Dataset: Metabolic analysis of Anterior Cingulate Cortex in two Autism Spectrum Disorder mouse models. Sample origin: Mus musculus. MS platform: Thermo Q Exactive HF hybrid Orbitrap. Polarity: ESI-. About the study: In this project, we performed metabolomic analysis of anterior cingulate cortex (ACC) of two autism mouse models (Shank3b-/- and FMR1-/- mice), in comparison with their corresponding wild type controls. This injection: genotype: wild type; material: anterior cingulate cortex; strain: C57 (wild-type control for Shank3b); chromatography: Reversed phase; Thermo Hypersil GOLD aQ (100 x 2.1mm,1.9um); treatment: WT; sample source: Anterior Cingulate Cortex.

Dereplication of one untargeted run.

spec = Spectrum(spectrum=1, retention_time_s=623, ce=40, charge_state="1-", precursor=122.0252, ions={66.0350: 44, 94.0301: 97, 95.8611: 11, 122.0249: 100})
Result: Likely formula C6H5NO2 ([M-H]-, ion C6H4NO2-). (p = 0.90)

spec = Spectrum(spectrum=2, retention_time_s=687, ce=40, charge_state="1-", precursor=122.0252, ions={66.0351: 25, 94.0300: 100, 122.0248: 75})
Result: Likely formula C6H5NO2 ([M-H]-, ion C6H4NO2-). (p = 0.99).
Chance of each structure for C6H5NO2 [M-H]-: 1H-pyrrole-2,5-dicarbaldehyde, O=Cc1ccc(C=O)[nH]1 (0.08) | 1H-pyrrole-2,4-dicarbaldehyde, O=Cc1c[nH]c(C=O)c1 (0.06) | something else (0.86)

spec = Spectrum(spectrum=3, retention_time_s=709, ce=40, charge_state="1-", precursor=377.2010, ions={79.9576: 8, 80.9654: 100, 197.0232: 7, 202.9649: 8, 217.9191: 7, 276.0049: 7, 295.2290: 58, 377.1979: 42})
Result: The ion is C18H33O6S-. (p = 0.99)

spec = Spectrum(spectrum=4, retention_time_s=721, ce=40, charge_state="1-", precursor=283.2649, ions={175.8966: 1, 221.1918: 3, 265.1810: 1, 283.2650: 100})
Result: The ion is C18H35O2-. (p = 1.00).
Chance of each structure for C18H36O2 [M-H]-: stearic acid, CCCCCCCCCCCCCCCCCC(=O)O (0.47) | something else (0.53)

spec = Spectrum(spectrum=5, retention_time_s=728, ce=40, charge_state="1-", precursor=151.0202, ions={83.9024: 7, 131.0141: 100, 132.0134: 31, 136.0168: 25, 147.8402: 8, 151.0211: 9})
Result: Not annotated.

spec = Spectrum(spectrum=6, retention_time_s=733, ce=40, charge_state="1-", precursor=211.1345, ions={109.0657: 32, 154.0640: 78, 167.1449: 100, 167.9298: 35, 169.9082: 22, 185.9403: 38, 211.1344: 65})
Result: Likely formula C12H20O3 ([M-H]-, ion C12H19O3-). (p = 0.98).
Chance of each structure for C12H20O3 [M-H]-: 3,3-dibutyloxolane-2,5-dione, CCCCC1(CCCC)CC(=O)OC1=O (0.09) | 3,4-ditert-butyloxolane-2,5-dione, CC(C)(C)C1C(=O)OC(=O)C1C(C)(C)C (0.06) | 3,3-bis(2-methylpropyl)oxolane-2,5-dione, CC(C)CC1(CC(C)C)CC(=O)OC1=O (0.05) | something else (0.80)

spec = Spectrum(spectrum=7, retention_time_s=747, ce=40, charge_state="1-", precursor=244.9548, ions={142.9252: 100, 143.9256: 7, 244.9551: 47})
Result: C5H5BrF3N2O- fits the precursor and fragments; [M-H]- of C5H6BrF3N2O. Structure not assigned.

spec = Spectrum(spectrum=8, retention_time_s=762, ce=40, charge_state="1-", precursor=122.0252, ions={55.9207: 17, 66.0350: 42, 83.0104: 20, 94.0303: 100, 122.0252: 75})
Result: Likely formula C6H5NO2 ([M-H]-, ion C6H4NO2-). (p = 0.92).
Chance of each structure for C6H5NO2 [M-H]-: 1-ethenylpyrrole-2,3-dione, C=CN1C=CC(=O)C1=O (0.07) | 3H-pyrrole-2,4-dicarbaldehyde, O=CC1=CN=C(C=O)C1 (0.03) | 2-oxo-2-(1H-pyrrol-2-yl)acetaldehyde, O=CC(=O)c1ccc[nH]1 (0.03) | something else (0.87)

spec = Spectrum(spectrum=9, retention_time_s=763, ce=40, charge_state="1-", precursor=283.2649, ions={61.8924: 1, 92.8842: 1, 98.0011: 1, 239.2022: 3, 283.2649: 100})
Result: The ion is C18H35O2-. (p = 0.98)

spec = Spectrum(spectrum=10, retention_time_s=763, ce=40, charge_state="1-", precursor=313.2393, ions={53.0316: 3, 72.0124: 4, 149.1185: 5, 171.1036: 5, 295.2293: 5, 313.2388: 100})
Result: Likely formula C18H34O4 ([M-H]-, ion C18H33O4-). (p = 0.89)

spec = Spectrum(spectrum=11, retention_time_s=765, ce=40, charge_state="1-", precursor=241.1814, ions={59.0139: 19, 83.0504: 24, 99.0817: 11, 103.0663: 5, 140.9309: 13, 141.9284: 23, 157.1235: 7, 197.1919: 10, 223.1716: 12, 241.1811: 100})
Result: Likely formula C14H26O3 ([M-H]-, ion C14H25O3-). (p = 0.96)

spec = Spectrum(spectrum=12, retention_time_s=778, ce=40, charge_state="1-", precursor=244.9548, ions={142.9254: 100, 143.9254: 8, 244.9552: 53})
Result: Formula only (level 4): C5H6BrF3N2O, [M-H]-.

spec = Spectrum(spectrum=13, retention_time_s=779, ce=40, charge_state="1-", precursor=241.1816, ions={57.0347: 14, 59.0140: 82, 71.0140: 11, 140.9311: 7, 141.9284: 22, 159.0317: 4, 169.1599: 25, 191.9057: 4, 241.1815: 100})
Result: Likely formula C14H26O3 ([M-H]-, ion C14H25O3-). Likely class: Fatty Acyls. (p = 0.99).
Chance of each structure for C14H26O3 [M-H]-: 5-oxotetradecanoic acid, CCCCCCCCCC(=O)CCCC(=O)O (0.48) | 4,8-dimethyl-7-oxododecanoic acid, CCCCC(C)C(=O)CCC(C)CCC(=O)O (0.09) | something else (0.43)

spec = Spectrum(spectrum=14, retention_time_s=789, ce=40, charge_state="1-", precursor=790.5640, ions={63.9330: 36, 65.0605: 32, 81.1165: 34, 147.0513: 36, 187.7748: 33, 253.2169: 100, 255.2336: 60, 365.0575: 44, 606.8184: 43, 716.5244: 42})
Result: Head-group and chain ions give phosphatidylcholine: PC 16:0_16:1, C40H78NO8P, [M+CH3COO]-.

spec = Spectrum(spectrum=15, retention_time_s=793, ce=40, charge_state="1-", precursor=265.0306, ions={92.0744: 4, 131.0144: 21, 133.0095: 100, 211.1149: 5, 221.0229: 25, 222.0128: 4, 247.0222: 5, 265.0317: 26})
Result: Unassigned.

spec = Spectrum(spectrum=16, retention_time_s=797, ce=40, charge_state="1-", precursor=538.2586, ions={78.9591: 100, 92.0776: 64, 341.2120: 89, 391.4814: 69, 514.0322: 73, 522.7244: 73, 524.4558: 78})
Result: No confident match or formula.

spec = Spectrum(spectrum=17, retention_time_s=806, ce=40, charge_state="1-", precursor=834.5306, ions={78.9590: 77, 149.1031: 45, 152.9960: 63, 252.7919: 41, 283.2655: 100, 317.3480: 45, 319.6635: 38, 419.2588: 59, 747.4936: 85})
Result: Likely formula C46H78NO10P ([M-H]-, ion C46H77NO10P-). (p = 0.95)

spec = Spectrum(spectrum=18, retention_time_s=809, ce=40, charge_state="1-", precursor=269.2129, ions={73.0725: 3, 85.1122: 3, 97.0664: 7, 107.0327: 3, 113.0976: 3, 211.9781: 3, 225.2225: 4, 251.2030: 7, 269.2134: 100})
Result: The ion is C16H29O3-. Likely class: Fatty Acyls. (p = 1.00)

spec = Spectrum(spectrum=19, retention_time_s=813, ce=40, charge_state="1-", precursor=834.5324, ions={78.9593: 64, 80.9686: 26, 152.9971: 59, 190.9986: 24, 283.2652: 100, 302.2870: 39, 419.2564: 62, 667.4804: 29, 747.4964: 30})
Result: Likely formula C46H78NO10P ([M-H]-, ion C46H77NO10P-). (p = 0.98)

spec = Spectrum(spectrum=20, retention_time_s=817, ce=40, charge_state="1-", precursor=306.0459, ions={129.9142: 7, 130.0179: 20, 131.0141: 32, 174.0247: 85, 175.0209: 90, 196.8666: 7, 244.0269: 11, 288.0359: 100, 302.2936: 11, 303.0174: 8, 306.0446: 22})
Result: Unknown.

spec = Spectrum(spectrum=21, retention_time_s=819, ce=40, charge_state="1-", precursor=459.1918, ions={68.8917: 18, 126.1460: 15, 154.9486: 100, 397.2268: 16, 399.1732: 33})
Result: Unassigned.

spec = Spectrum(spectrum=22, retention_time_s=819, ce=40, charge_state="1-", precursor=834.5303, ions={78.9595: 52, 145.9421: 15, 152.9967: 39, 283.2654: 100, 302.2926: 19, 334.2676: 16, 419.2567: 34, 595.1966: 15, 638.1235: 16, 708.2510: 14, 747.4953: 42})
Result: Likely formula C46H78NO10P ([M-H]-, ion C46H77NO10P-). Likely class: Glycerophospholipids. (p = 0.95)
